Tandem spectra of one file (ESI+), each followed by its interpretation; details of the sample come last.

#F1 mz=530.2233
81.0700[335] | 83.0493[409] = C5H7O+ | 95.0859[309] | 109.1012[359] | 111.0441[1051] = C6H7O2+ | 115.0756[593] = C6H11O2+ | 117.0546[989] = C5H9O3+ | 121.1013[390] | 129.0547[359] | 143.0706[566] = C7H11O3+ | 149.0235[1591] = C8H5O3+ | 153.0912[362] | 154.1225[322] | 155.0705[1219] = C8H11O3+ | 163.0392[1577] = C9H7O3+ | 172.1334[558] = C9H18NO2+ | 187.0967[2969] = C9H15O4+ | 193.0497[1580] = C10H9O4+ | 207.0653[1536] = C11H11O4+ | 265.0710[3120] = C13H13O6+ | 281.1013[327] | 283.0812[847] = C13H15O7+ | 309.0972[10000] = C15H17O7+ | 371.1342[763] = C17H23O9+
Annotation?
The ion is C24H36NO12+. (p = 0.99). Retention time: 9.4 min.

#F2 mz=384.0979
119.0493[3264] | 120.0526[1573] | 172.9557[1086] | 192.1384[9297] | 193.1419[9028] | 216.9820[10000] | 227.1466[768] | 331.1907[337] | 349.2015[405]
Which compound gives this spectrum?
No confident match or formula. Retention time: 8.3 min.

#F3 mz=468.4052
81.0702[2725] = C6H9+ | 85.0650[1067] = C5H9O+ | 89.0599[946] | 93.0699[915] = C7H9+ | 95.0857[1755] = C7H11+ | 105.0700[1371] = C8H9+ | 107.0856[1071] = C8H11+ | 109.1013[1003] = C8H13+ | 111.0807[909] = C7H11O+ | 119.0855[1161] = C9H11+ | 121.1014[1530] = C9H13+ | 131.0858[612] = C10H11+ | 133.1012[1030] = C10H13+ | 135.1169[541] = C10H15+ | 137.1328[3364] = C10H17+ | 145.1013[1886] = C11H13+ | 159.1170[1881] = C12H15+ | 161.1328[4487] = C12H17+ | 173.1327[1333] = C13H17+ | 175.1488[822] = C13H19+ | 201.1640[10000] = C15H21+ | 219.1386[557] = C14H19O2+ | 219.1747[9468] = C15H23O+ | 237.1493[1752] = C14H21O3+ | 237.1851[6431] = C15H25O2+ | 255.1955[1212] = C15H27O3+ | 391.3230[2239] | 468.4059[568] = C28H54NO4+ (precursor)
Which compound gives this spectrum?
Ion formula probably C28H54NO4+. (p = 0.88). Retention time: 11.6 min.

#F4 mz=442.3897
81.0700[2413] = C6H9+ | 93.0700[2247] = C7H9+ | 95.0855[2402] = C7H11+ | 99.0440[1490] = C5H7O2+ | 105.0700[1743] = C8H9+ | 107.0856[1440] = C8H11+ | 109.1014[2188] = C8H13+ | 111.1169[3142] = C8H15+ | 119.0857[1499] = C9H11+ | 121.1012[1730] = C9H13+ | 127.1118[3967] = C8H15O+ | 133.1011[3926] = C10H13+ | 137.1327[1638] = C10H17+ | 145.1012[1515] = C11H13+ | 147.1172[1494] = C11H15+ | 151.1121[1533] = C10H15O+ | 159.1170[1836] = C12H15+ | 161.1328[4438] = C12H17+ | 201.1640[8042] = C15H21+ | 203.1796[2201] = C15H23+ | 219.1746[10000] = C15H23O+ | 221.1543[1792] = C14H21O2+ | 233.1905[1526] = C16H25O+ | 237.1851[2666] = C15H25O2+ | 239.1649[2949] = C14H23O3+ | 257.2111[4324] = C15H29O3+ | 271.1907[3467] = C15H27O4+ | 365.3051[2603] = C23H41O3+ (loss of C3H11NO)
Best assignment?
Ion formula probably C26H52NO4+. (p = 0.58). Retention time: 11.4 min.

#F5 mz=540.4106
79.0544[380] | 81.0701[1652] = C6H9+ | 87.0442[471] = C4H7O2+ | 93.0699[489] = C7H9+ | 95.0493[403] = C6H7O+ | 95.0857[504] = C7H11+ | 97.0649[1055] = C6H9O+ | 99.0440[367] | 99.0806[3245] = C6H11O+ | 101.0598[386] | 101.0962[1240] = C6H13O+ | 107.0855[541] = C8H11+ | 109.1012[410] = C8H13+ | 115.0755[3789] = C6H11O2+ | 117.0911[1724] = C6H13O2+ | 119.0856[412] = C9H11+ | 123.0806[480] = C8H11O+ | 133.0864[341] | 133.1015[484] = C10H13+ | 135.0803[341] | 145.1011[408] = C11H13+ | 157.1225[10000] = C9H17O2+ | 175.1332[903] = C9H19O3+ | 215.1640[845] = C12H23O3+ | 233.1744[384] | 270.3158[2013] = C18H40N+ | 271.3189[403] | 286.3103[473] = C18H40NO+
Annotation?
The ion is C27H58NO9+. Likely class: Organooxygen compounds. (p = 0.99). Retention time: 10.1 min.

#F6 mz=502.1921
81.0702[321] | 87.0443[1043] = C4H7O2+ | 89.0599[1537] = C4H9O2+ | 99.0442[1129] = C5H7O2+ | 111.0442[520] = C6H7O2+ | 117.0549[346] | 131.0705[331] | 133.0861[946] = C6H13O3+ | 149.0235[3188] = C8H5O3+ | 155.0705[1234] = C8H11O3+ | 173.0812[2130] = C8H13O4+ | 193.0498[10000] = C10H9O4+ | 237.0757[534] = C12H13O5+ | 251.0551[1087] = C12H11O6+ | 255.0865[1943] = C12H15O6+ | 269.0661[312] | 295.0817[6978] = C14H15O7+ | 347.1129[678] | 357.1199[514] | 365.1233[364] | 383.1351[410] = C18H23O9+ | 409.1497[928] = C20H25O9+ (loss of C2H7NO3)
What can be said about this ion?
C22H32NO12+; most likely C22H28O12 as [M+NH4]+. No structure assigned. Likely class: Carboxylic acids and derivatives. (p = 0.99). Retention time: 7.0 min.

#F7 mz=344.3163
81.0701[307] = C6H9+ | 85.0286[534] = C4H5O2+ | 88.0759[513] | 93.0700[124] = C7H9+ | 95.0494[108] | 95.0856[236] = C7H11+ | 102.0915[333] | 106.0864[266] | 107.0857[211] = C8H11+ | 109.0649[133] = C7H9O+ | 109.1014[204] = C8H13+ | 119.0856[129] = C9H11+ | 121.1017[112] | 123.0806[248] = C8H11O+ | 123.1167[146] = C9H15+ | 133.1012[105] | 149.0964[113] | 221.1175[132] | 223.1697[131] | 240.2325[322] = C15H30NO+ | 241.2359[1165] | 282.2792[283] = C18H36NO+ (loss of C2H6O2) | 291.1955[234] | 295.1541[167] | 309.1701[324] | 309.2066[114] | 326.3062[3081] = C20H40NO2+ (loss of H2O) | 344.3173[10000] = C20H42NO3+ (precursor)
Identity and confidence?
The ion is C20H42NO3+. (p = 1.00). Retention time: 8.7 min.

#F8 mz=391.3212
81.0701[10000] = C6H9+ | 93.0700[1034] = C7H9+ | 95.0856[4797] = C7H11+ | 105.0703[869] = C8H9+ | 107.0856[1204] = C8H11+ | 109.1012[1116] = C8H13+ | 111.0808[742] = C7H11O+ | 119.0858[1042] = C9H11+ | 121.1014[1604] = C9H13+ | 123.1171[723] = C9H15+ | 135.1170[611] = C10H15+ | 137.1327[6929] = C10H17+ | 145.1013[2131] = C11H13+ | 149.0236[4409] | 159.1172[1823] = C12H15+ | 161.1326[4541] = C12H17+ | 163.1117[797] = C11H15O+ | 173.1323[1343] = C13H17+ | 175.1484[753] = C13H19+ | 177.1641[1220] = C13H21+ | 181.1227[1139] = C11H17O2+ | 201.1640[9243] = C15H21+ | 219.1387[668] = C14H19O2+ | 219.1747[9858] = C15H23O+ | 237.1481[618] = C14H21O3+ | 237.1852[4580] = C15H25O2+ | 255.1954[2444] = C15H27O3+ | 391.3234[1793] = C25H43O3+ (precursor)
Which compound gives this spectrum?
The ion is C25H43O3+. (p = 0.97) Possibly an in-source product of F3. Retention time: 11.6 min.

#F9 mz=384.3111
85.0649[326] | 112.1123[947] = C7H14N+ | 128.0706[1462] = C6H10NO2+ | 130.1231[560] = C7H16NO+ | 155.1434[1874] = C10H19O+ | 156.1021[10000] = C8H14NO2+ | 284.2587[1841] = C17H34NO2+
Annotation?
The ion is C22H42NO4+. (p = 1.00). Retention time: 11.7 min.

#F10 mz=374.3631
83.0857[167] | 88.0758[413] = C4H10NO+ | 98.9843[1163] | 102.0915[172] | 106.0864[402] = C4H12NO2+ | 118.0863[717] = C5H12NO2+ | 174.9923[216] | 338.3420[455] = C22H44NO+ (loss of 2 H2O) | 356.3528[4741] = C22H46NO2+ (loss of H2O) | 374.3634[10000] = C22H48NO3+ (precursor)
Which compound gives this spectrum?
C22H48NO3+; most likely C22H47NO3 as [M+H]+. No structure assigned. (p = 0.96). Retention time: 9.4 min.
Ranked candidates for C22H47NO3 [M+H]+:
1-[bis(2-hydroxyethyl)amino]octadecan-2-ol, CCCCCCCCCCCCCCCCC(O)CN(CCO)CCO, p=39%
something else, p=61%

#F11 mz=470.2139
83.0493[430] = C5H7O+ | 111.0441[962] = C6H7O2+ | 155.0704[4282] = C8H11O3+ | 173.0811[2522] = C8H13O4+ | 175.0505[434] = C9H7N2O2+ | 217.1072[2659] = C10H17O5+ | 219.0767[10000] = C11H11N2O3+ | 237.0874[1320] = C11H13N2O4+ | 261.1335[2367] = C12H21O6+ | 281.1135[626] = C13H17N2O5+ | 325.1410[376] | 391.1505[361] | 435.1726[929] | 453.1864[2101] = C21H29N2O9+ (loss of NH3)
What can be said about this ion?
The ion is best explained as C21H32N3O9+. Retention time: 7.4 min.

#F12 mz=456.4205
91.0543[1108] = C7H7+ | 93.0700[723] = C7H9+ | 119.0857[10000] = C9H11+ | 136.1123[2544] = C9H14N+ | 456.4174[582] = C31H54NO+ (precursor)
What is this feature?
The ion is C31H54NO+. (p = 0.99). Retention time: 12.3 min.

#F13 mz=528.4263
81.0701[589] = C6H9+ | 85.0649[822] = C5H9O+ | 95.0492[531] = C6H7O+ | 109.1013[2000] = C8H13+ | 113.0598[2644] = C6H9O2+ | 127.1120[1014] = C8H15O+ | 131.0703[1351] = C6H11O3+ | 223.1697[307] | 239.1650[1302] = C14H23O3+ | 257.1750[10000] = C14H25O4+
Annotation?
Ion formula probably C30H58NO6+. (p = 0.83). Retention time: 12.4 min.

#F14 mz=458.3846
81.0702[4282] = C6H9+ | 83.0857[2103] = C6H11+ | 93.0700[2356] = C7H9+ | 95.0856[2546] = C7H11+ | 98.0965[2983] | 99.0806[2330] = C6H11O+ | 107.0856[1938] = C8H11+ | 109.1012[4573] = C8H13+ | 111.0443[2247] = C6H7O2+ | 111.1168[1548] = C8H15+ | 119.0857[1953] = C9H11+ | 129.0547[1687] = C6H9O3+ | 133.1013[2297] = C10H13+ | 135.1168[2832] = C10H15+ | 137.0962[2067] = C9H13O+ | 137.1330[2222] = C10H17+ | 142.1229[2451] | 143.0704[1792] = C7H11O3+ | 151.1120[1669] = C10H15O+ | 161.0813[1769] = C7H13O4+ | 171.1380[1836] = C10H19O2+ | 191.1437[2249] = C13H19O+ | 243.1956[10000] = C14H27O3+ | 255.1602[3867] | 257.2118[2532] = C15H29O3+ | 261.2073[1437] = C14H29O4+ | 273.1691[1594] = C14H25O5+ | 287.1856[4353] = C15H27O5+
What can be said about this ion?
Ion formula probably C26H52NO5+. (p = 0.52). Retention time: 11.5 min.

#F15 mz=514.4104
81.0701[784] = C6H9+ | 83.0857[1283] = C6H11+ | 91.0544[1111] = C7H7+ | 93.0700[5498] = C7H9+ | 95.0855[1305] = C7H11+ | 97.0650[364] | 99.0806[463] = C6H11O+ | 99.1170[490] = C7H15+ | 105.0700[310] | 109.1013[1520] = C8H13+ | 111.1169[312] | 119.0856[10000] = C9H11+ | 121.1017[964] = C9H13+ | 136.1122[599] | 137.0962[5850] = C9H13O+ | 139.1115[696] = C9H15O+ | 145.1222[337] | 155.1067[627] = C9H15O2+ | 243.1958[8984] = C14H27O3+ | 261.2064[2686] = C14H29O4+ | 271.1906[6680] = C15H27O4+ | 379.2844[3494] | 397.2956[1661] = C23H41O5+
Annotation?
The ion is C29H56NO6+. (p = 0.99). Retention time: 12.0 min.

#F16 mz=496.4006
81.0701[1638] = C6H9+ | 89.0598[1215] | 93.0699[2031] = C7H9+ | 95.0857[1663] = C7H11+ | 99.0806[986] = C6H11O+ | 99.1170[564] = C7H15+ | 105.0701[1729] = C8H9+ | 107.0858[1010] = C8H11+ | 109.1013[1047] = C8H13+ | 119.0857[1571] = C9H11+ | 121.1009[1179] = C9H13+ | 131.0859[673] = C10H11+ | 133.0862[748] | 133.1014[1458] = C10H13+ | 145.1014[3354] = C11H13+ | 145.1227[662] = C8H17O2+ | 149.1329[983] = C11H17+ | 159.1170[2754] = C12H15+ | 161.1328[6035] = C12H17+ | 173.1326[1091] = C13H17+ | 175.1485[638] = C13H19+ | 187.1486[624] = C14H19+ | 201.1640[8823] = C15H21+ | 219.1747[4126] = C15H23O+ | 243.1958[10000] = C14H27O3+ | 257.2114[673] = C15H29O3+ | 271.1911[1431] = C15H27O4+ | 283.1768[876]
Best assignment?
The ion is C29H54NO5+. (p = 1.00). Retention time: 11.7 min.

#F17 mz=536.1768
81.0702[586] = C6H9+ | 89.0600[715] = C4H9O2+ | 93.0702[552] = C7H9+ | 95.0496[452] = C6H7O+ | 95.0860[454] = C7H11+ | 99.0442[2664] = C5H7O2+ | 107.0860[489] = C8H11+ | 109.0654[463] = C7H9O+ | 109.1013[607] = C8H13+ | 117.0548[2969] = C5H9O3+ | 119.0857[515] = C9H11+ | 121.0654[411] = C8H9O+ | 133.0864[464] = C6H13O3+ | 133.1018[458] = C10H13+ | 145.1020[452] = C11H13+ | 149.0236[6499] = C8H5O3+ | 163.0392[6816] = C9H7O3+ | 193.0499[10000] = C10H9O4+ | 207.0652[999] = C11H11O4+ | 265.0699[558] = C13H13O6+ | 309.0974[7095] = C15H17O7+ | 355.0835[499] | 387.1055[633] | 403.1025[1173] = C20H19O9+ | 417.1186[6992] = C21H21O9+ | 429.1173[889] = C22H21O9+ | 443.1334[1226] = C23H23O9+ (loss of C2H7NO3) | 501.1400[2152] = C25H25O11+ (loss of H2O + NH3)
Identity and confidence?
C25H30NO12+; most likely C25H26O12 as [M+NH4]+. No structure assigned. Likely class: Carboxylic acids and derivatives. (p = 0.99). Retention time: 8.7 min.

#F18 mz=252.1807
87.0442[315] | 89.0598[335] | 103.0754[768] = C5H11O2+ | 117.0547[10000] = C5H9O3+ | 179.0915[1043] = C7H15O5+ (loss of C4H11N) | 235.1541[1022] = C11H23O5+ (loss of NH3)
Identity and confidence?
The ion is C11H26NO5+. Likely class: Carboxylic acids and derivatives. (p = 1.00). Retention time: 7.2 min.

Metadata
Source given for the study: environmental samples
Acquired on: Q Exactive
Study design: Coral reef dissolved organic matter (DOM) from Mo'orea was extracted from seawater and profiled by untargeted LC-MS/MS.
Setting: coral reef, Mo'orea
Method: Q Exactive LC-MS/MS, PPL extract
Material: seawater DOM (PPL extract)
Data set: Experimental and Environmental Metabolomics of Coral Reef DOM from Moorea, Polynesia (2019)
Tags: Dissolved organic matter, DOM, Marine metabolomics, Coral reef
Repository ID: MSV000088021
